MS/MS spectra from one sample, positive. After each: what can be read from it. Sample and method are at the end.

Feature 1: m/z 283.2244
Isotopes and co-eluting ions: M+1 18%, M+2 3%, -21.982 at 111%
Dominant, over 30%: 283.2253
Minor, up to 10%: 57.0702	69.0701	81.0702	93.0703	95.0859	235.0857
Ion C15H32NaO3+, likely [M+Na]+ of C15H32O3; structure open. This ion alone may not settle the call. (p = 0.90). Observed at 11.9 min. CE 35.
Assigned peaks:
  57.0702: C4H9+
  69.0701: C5H9+
  81.0702: C6H9+
  93.0703: C7H9+ (loss of C8H23NaO3)
  95.0859: C7H11+ (loss of C8H21NaO3)
  283.2253: C15H32NaO3+ (precursor)

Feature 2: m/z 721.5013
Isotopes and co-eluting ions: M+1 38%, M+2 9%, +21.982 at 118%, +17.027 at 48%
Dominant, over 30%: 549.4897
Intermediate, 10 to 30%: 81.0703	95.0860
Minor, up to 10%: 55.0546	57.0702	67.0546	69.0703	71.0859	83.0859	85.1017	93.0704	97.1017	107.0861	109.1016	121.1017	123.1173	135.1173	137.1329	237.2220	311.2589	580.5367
Ion C38H74O10P+, likely [M+H]+ of C38H73O10P; structure open. (p = 0.97). Observed at 11.9 min. CE 35.
Assigned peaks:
  57.0702: C4H9+
  67.0546: C5H7+
  69.0703: C5H9+
  71.0859: C5H11+
  81.0703: C6H9+
  83.0859: C6H11+
  85.1017: C6H13+
  95.0860: C7H11+
  97.1017: C7H13+
  109.1016: C8H13+
  549.4897: C35H65O4+ (loss of C3H9O6P)

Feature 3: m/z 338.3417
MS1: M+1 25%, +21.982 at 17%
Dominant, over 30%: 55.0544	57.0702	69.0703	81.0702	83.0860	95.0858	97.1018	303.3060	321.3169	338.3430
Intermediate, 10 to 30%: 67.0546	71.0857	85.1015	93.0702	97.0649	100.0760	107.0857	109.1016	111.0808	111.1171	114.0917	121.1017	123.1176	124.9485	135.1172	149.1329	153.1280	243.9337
[M+H]+ of C22H43NO. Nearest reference: FA 22:1 amide; the fit is partial. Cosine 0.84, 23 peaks. Observed at 11.9 min. CE 35.
Assigned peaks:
  55.0544: C4H7+
  57.0702: C4H9+
  67.0546: C5H7+
  69.0703: C5H9+
  71.0857: C5H11+
  81.0702: C6H9+
  83.0860: C6H11+
  85.1015: C6H13+
  93.0702: C7H9+
  95.0858: C7H11+
  97.0649: C6H9O+
  97.1018: C7H13+
  100.0760: C5H10NO+
  107.0857: C8H11+
  109.1016: C8H13+
  111.0808: C7H11O+
  111.1171: C8H15+
  114.0917: C6H12NO+
  121.1017: C9H13+
  123.1176: C9H15+
  135.1172: C10H15+
  149.1329: C11H17+ (loss of C11H27NO)
  153.1280: C10H17O+ (loss of C12H27N)
  338.3430: C22H44NO+ (precursor)

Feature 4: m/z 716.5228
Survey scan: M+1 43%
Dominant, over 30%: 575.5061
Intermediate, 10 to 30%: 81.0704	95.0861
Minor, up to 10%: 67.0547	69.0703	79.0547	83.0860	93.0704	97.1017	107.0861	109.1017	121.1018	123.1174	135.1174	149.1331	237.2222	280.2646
Level 3: PE 34:2 | C39H74NO8P | [M+H]+. Only the total of carbons and double bonds is known. Observed at 11.9 min. CE 35.
Assigned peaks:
  67.0547: C5H7+
  69.0703: C5H9+
  81.0704: C6H9+
  83.0860: C6H11+
  95.0861: C7H11+
  97.1017: C7H13+
  109.1017: C8H13+
  121.1018: C9H13+
  135.1174: C10H15+
  575.5061: C37H67O4+ (loss of C2H8NO4P)

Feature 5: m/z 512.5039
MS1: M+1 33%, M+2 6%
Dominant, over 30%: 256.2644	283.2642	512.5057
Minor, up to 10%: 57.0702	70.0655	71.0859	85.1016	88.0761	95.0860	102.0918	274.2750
Ion formula C32H66NO3+; adduct and structure open. (p = 0.99). Observed at 11.9 min. CE 35.
Assigned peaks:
  57.0702: C4H9+
  70.0655: C4H8N+
  71.0859: C5H11+
  88.0761: C4H10NO+
  102.0918: C5H12NO+
  256.2644: C16H34NO+
  274.2750: C16H36NO2+
  283.2642: C18H35O2+
  512.5057: C32H66NO3+ (precursor)

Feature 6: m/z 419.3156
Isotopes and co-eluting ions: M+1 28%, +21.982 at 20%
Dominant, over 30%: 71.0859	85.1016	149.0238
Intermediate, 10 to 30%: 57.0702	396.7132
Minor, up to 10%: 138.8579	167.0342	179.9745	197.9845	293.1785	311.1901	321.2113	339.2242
C26H43O4+ fits the precursor and fragments; [M+H]+ of C26H42O4. Structure not assigned. Observed at 11.9 min. CE 35.
Assigned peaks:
  57.0702: C4H9+
  71.0859: C5H11+
  85.1016: C6H13+
  149.0238: C8H5O3+

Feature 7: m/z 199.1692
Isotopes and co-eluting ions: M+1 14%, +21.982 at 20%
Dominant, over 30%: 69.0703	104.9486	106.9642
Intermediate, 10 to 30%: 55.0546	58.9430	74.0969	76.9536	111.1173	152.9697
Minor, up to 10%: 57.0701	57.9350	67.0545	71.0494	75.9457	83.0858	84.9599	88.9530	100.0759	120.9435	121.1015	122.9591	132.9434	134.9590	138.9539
Ion formula C12H23O2+; adduct and structure open. (p = 1.00). Observed at 11.9 min. CE 35.
Assigned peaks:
  55.0546: C4H7+ (loss of C8H16O2)
  69.0703: C5H9+ (loss of C7H14O2)
  83.0858: C6H11+ (loss of C6H12O2)
  111.1173: C8H15+ (loss of C4H8O2)

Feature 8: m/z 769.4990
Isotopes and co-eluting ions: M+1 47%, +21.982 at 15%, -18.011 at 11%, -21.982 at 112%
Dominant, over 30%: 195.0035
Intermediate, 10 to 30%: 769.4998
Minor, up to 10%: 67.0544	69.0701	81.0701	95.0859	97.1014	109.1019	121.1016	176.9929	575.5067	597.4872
Ion C40H75NaO10P+, likely [M+Na]+ of C40H75O10P; structure open. Class: Glycerophospholipids. (p = 0.97). Observed at 11.9 min. CE 35.
Assigned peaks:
  69.0701: C5H9+
  81.0701: C6H9+
  195.0035: C3H9NaO6P+
  575.5067: C37H67O4+ (loss of C3H8NaO6P)
  769.4998: C40H75NaO10P+ (precursor)

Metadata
Species: Vibrio cholerae
Mass spectrometer: Thermo Fusion Orbitrap
Material: bacterial cells
Method: rp pos
Strain: N16961 background
This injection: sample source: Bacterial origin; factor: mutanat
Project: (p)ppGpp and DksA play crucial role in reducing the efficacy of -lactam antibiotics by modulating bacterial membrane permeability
